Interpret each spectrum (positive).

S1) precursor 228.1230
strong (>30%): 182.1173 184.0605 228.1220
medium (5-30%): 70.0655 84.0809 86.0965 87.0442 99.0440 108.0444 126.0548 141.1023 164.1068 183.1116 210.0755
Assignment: Main product ions: 184.0605 C8H10NO4+, 182.1173 C10H16NO2+, 126.0548 C6H8NO2+, 108.0444 C6H6NO+, 87.0442 C4H7O2+, 86.0965 C5H12N+. Ion formula C11H18NO4+; adduct and structure open. RT 0.4 min.

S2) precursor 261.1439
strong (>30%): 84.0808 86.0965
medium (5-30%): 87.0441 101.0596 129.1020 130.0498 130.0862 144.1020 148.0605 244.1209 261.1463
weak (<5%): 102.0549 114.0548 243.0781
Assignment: Peaks explained: 86.0965 C5H12N+, 84.0808 C5H10N+. Ion C11H21N2O5+, likely [M+H]+ of C11H20N2O5; structure open. RT 0.4 min.
Ranked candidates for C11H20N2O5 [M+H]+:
Leu-Glu, CC(C)CC(N)C(=O)NC(CCC(=O)O)C(=O)O, p=0.11
Isoleucylglutamate, CCC(C)C(N)C(=O)NC(CCC(=O)O)C(=O)O, p=0.05
none of these, p=0.84

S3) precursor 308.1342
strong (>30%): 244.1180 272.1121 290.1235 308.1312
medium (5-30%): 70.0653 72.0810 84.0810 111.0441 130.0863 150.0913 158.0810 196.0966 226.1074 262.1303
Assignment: Fragment formulas: 290.1235 C12H20NO7+, 244.1180 C11H18NO5+. Ion C12H22NO8+, likely [M+H]+ of C12H21NO8; structure open. Likely class: Carboxylic acids and derivatives. RT 0.4 min.

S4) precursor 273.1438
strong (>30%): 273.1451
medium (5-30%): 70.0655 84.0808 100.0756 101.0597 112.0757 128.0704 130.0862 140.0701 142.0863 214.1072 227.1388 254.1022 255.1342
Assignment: Assigned ions: 255.1342 C12H19N2O4+, 142.0863 C7H12NO2+, 128.0704 C6H10NO2+, 70.0655 C4H8N+. Best ion formula, uncertain: C12H21N2O5+. RT 0.4 min.

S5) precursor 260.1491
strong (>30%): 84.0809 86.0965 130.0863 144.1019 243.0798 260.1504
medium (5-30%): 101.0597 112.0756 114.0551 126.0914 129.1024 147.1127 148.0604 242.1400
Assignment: Main product ions: 144.1019 C7H14NO2+, 130.0863 C6H12NO2+, 86.0965 C5H12N+, 84.0809 C5H10N+. Ion C12H22NO5+, likely [M+H]+ of C12H21NO5; structure open. Likely class: Carboxylic acids and derivatives. RT 0.4 min.

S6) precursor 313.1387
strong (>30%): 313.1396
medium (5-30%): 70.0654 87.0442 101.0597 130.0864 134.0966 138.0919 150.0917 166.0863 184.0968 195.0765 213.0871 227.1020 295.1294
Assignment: Assigned ions: 227.1020 C10H15N2O4+, 213.0871 C9H13N2O4+, 184.0968 C9H14NO3+. Best ion formula, uncertain: C14H21N2O6+. RT 0.5 min.

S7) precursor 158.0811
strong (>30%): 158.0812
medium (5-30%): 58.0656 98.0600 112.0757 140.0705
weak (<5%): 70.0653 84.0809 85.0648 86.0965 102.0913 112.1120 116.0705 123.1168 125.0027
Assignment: Fragment formulas: 140.0705 C7H10NO2+, 112.0757 C6H10NO+, 58.0656 C3H8N+. Ion formula C7H12NO3+; adduct and structure open. RT 0.5 min.

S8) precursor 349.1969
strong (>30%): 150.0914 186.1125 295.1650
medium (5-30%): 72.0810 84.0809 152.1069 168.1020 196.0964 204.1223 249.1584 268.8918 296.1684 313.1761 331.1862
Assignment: Peaks explained: 295.1650 C15H23N2O4+, 204.1223 C9H18NO4+, 186.1125 C9H16NO3+, 152.1069 C9H14NO+, 150.0914 C9H12NO+, 72.0810 C4H10N+. Ion C15H29N2O7+, likely [M+H]+ of C15H28N2O7; structure open. Likely class: Carboxylic acids and derivatives. RT 0.5 min.

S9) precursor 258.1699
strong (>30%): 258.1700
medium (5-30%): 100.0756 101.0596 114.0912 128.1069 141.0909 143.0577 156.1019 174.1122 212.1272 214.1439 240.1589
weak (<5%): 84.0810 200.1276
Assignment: Peaks explained: 240.1589 C13H22NO3+, 214.1439 C11H20NO3+, 174.1122 C8H16NO3+, 128.1069 C7H14NO+, 101.0596 C5H9O2+, 100.0756 C5H10NO+. Ion formula C13H24NO4+; adduct and structure open. RT 0.5 min.

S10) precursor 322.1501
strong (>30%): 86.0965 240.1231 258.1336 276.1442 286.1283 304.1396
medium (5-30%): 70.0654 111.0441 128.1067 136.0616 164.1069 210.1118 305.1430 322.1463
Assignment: Fragment formulas: 286.1283 C13H20NO6+, 258.1336 C12H20NO5+. Ion C13H24NO8+, likely [M+H]+ of C13H23NO8; structure open. Likely class: Carboxylic acids and derivatives. RT 0.5 min.

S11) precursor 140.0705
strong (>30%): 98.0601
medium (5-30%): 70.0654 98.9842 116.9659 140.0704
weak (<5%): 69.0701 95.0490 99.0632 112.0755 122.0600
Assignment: Peaks explained: 122.0600 C7H8NO+, 98.0601 C5H8NO+, 70.0654 C4H8N+. Ion formula C7H10NO2+; adduct and structure open. RT 0.6 min.

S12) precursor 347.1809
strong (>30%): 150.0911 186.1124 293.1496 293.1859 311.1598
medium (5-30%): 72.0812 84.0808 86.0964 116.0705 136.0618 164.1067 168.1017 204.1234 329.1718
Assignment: Peaks explained: 293.1496 C15H21N2O4+, 186.1124 C9H16NO3+. Ion C15H27N2O7+, likely [M+H]+ of C15H26N2O7; structure open. RT 0.6 min.

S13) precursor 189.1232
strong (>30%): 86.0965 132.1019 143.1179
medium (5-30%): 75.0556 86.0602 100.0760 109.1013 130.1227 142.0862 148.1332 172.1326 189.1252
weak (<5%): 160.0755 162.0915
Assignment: Fragment formulas: 143.1179 C7H15N2O+, 132.1019 C6H14NO2+, 86.0965 C5H12N+. Ion C8H17N2O3+, likely [M+H]+ of C8H16N2O3; structure open. RT 0.6 min.
Ranked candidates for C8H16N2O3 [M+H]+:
Gly-Ile, CCC(C)C(NC(=O)CN)C(=O)O, p=0.17
Gly-Leu, CC(C)CC(NC(=O)CN)C(=O)O, p=0.09
none of these, p=0.74

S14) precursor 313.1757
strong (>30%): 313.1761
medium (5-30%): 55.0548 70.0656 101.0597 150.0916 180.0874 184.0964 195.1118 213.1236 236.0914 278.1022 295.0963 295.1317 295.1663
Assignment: Main product ions: 236.0914 C12H14NO4+, 213.1236 C10H17N2O3+. Ion C15H25N2O5+, likely [M+H]+ of C15H24N2O5; structure open. RT 0.6 min.

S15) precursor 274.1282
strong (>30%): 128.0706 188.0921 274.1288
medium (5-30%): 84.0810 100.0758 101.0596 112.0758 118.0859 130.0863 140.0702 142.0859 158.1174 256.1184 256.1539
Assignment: Main product ions: 188.0921 C8H14NO4+, 140.0702 C7H10NO2+, 128.0706 C6H10NO2+. Ion formula C12H20NO6+; adduct and structure open. RT 0.6 min.

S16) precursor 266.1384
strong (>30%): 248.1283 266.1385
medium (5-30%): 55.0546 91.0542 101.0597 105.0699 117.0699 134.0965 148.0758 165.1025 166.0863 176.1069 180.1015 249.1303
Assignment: Fragments: 248.1283 C14H18NO3+, 105.0699 C8H9+. Ion formula C14H20NO4+; adduct and structure open. RT 0.6 min.

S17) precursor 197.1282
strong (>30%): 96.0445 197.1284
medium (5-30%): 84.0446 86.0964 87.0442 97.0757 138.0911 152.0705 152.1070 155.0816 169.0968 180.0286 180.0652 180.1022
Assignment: Assigned ions: 138.0911 C8H12NO+, 97.0757 C5H9N2+, 96.0445 C5H6NO+, 86.0964 C5H12N+. Best ion formula, uncertain: C10H17N2O2+. RT 0.6 min.

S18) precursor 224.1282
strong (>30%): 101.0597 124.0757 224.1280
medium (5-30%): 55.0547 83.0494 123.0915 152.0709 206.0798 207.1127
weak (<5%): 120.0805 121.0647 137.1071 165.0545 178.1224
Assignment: Peaks explained: 124.0757 C7H10NO+, 101.0597 C5H9O2+. Ion formula C12H18NO3+; adduct and structure open. RT 0.6 min.

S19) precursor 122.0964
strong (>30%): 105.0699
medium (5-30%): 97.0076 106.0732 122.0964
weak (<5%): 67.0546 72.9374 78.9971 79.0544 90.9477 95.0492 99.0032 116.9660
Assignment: Ion formula C8H12N+; adduct and structure open. RT 0.6 min.

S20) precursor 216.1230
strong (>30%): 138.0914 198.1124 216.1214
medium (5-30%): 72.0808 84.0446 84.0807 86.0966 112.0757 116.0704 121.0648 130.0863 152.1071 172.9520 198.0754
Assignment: Main product ions: 198.1124 C10H16NO3+, 138.0914 C8H12NO+, 130.0863 C6H12NO2+, 116.0704 C5H10NO2+. Ion C10H18NO4+, likely [M+H]+ of C10H17NO4; structure open. RT 0.6 min.

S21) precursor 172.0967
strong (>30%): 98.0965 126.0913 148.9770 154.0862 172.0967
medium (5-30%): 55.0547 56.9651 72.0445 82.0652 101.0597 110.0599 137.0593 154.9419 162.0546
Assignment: Fragment formulas: 154.0862 C8H12NO2+, 126.0913 C7H12NO+, 98.0965 C6H12N+, 72.0445 C3H6NO+. Ion formula C8H14NO3+; adduct and structure open. RT 0.7 min.

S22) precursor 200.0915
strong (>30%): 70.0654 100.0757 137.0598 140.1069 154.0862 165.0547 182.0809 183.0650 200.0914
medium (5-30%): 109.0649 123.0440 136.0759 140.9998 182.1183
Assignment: Main product ions: 183.0650 C9H11O4+, 165.0547 C9H9O3+, 154.0862 C8H12NO2+. Ion formula C9H14NO4+; adduct and structure open. RT 0.7 min.

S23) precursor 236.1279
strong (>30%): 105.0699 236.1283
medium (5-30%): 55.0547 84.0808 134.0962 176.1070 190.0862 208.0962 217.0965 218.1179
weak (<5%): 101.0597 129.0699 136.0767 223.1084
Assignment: Main product ions: 218.1179 C13H16NO2+, 134.0962 C9H12N+, 105.0699 C8H9+. Ion formula C13H18NO3+; adduct and structure open. RT 0.7 min.

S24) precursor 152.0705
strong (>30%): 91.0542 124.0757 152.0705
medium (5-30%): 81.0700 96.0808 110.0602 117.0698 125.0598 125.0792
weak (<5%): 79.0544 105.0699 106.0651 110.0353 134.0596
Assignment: Main product ions: 124.0757 C7H10NO+, 96.0808 C6H10N+, 91.0542 C7H7+, 81.0700 C6H9+. Ion formula C8H10NO2+; adduct and structure open. RT 0.7 min.

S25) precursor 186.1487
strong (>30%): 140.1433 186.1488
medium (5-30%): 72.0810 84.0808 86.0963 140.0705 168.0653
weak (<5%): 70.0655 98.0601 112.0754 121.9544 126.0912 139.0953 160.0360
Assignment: Ion C10H20NO2+, likely [M+H]+ of C10H19NO2; structure open. Likely class: Carboxylic acids and derivatives. RT 0.7 min.

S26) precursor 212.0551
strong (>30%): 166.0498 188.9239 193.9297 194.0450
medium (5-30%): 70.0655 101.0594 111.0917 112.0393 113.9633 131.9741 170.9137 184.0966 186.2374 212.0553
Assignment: Fragments: 194.0450 C9H8NO4+, 166.0498 C8H8NO3+, 112.0393 C5H6NO2+. Ion C9H10NO5+, likely [M+H]+ of C9H9NO5; structure open. RT 0.9 min.
Ranked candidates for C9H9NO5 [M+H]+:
DIMBOA, COc1ccc2c(c1)OC(O)C(=O)N2O, p=0.35
4-(3,5-dihydroxy-2-pyridinyl)-4-oxobutanoic acid, O=C(O)CCC(=O)c1ncc(O)cc1O, p=0.04
O=C(O)CNc1cc(C(=O)O)ccc1O (in silico), p=0.03
none of these, p=0.58

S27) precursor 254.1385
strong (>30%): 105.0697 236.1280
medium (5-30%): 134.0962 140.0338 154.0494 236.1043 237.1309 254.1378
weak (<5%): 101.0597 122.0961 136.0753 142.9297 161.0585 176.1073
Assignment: Main product ions: 236.1280 C13H18NO3+, 154.0494 C7H8NO3+, 140.0338 C6H6NO3+, 136.0753 C8H10NO+, 134.0962 C9H12N+, 105.0697 C8H9+. Ion C13H20NO4+, likely [M+H]+ of C13H19NO4; structure open. Likely class: Benzene and substituted derivatives. RT 1.0 min.

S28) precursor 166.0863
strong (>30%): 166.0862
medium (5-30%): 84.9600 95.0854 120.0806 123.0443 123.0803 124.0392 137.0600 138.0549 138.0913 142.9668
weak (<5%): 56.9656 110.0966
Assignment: Assigned ions: 138.0913 C8H12NO+, 137.0600 C8H9O2+, 120.0806 C8H10N+. Ion formula C9H12NO2+; adduct and structure open. RT 1.1 min.
Ranked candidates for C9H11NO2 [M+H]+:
Norsalsolinol, Oc1cc2c(cc1O)CNCC2, p=0.23
5-propan-2-ylpyridine-2-carboxylic acid, CC(C)c1ccc(C(=O)O)nc1, p=0.05
none of these, p=0.72

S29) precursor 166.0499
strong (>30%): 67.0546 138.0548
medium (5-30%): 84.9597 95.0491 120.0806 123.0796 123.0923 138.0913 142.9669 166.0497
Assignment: Assigned ions: 138.0548 C7H8NO2+, 67.0546 C5H7+. Ion formula C8H8NO3+; adduct and structure open. RT 1.2 min.

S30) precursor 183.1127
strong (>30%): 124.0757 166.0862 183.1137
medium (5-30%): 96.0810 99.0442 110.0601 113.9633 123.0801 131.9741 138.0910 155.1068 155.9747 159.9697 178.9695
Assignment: Fragments: 166.0862 C9H12NO2+, 138.0910 C8H12NO+, 124.0757 C7H10NO+, 123.0801 C8H11O+, 110.0601 C6H8NO+, 99.0442 C5H7O2+. Ion formula C9H15N2O2+; adduct and structure open. RT 1.3 min.

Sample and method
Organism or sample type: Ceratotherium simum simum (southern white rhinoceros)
MS platform: Q Exactive
Sample metadata: material: feces; latitude and longitude as deposited: 32.88 N, 117.23 W; setting: zoo; sex: female; health: healthy; method: C18 reverse phase, positive ESI, Q Exactive; extract: methanol-water (1:1)
Project: SD Zoo - Rhino fecal samples 2019
Repository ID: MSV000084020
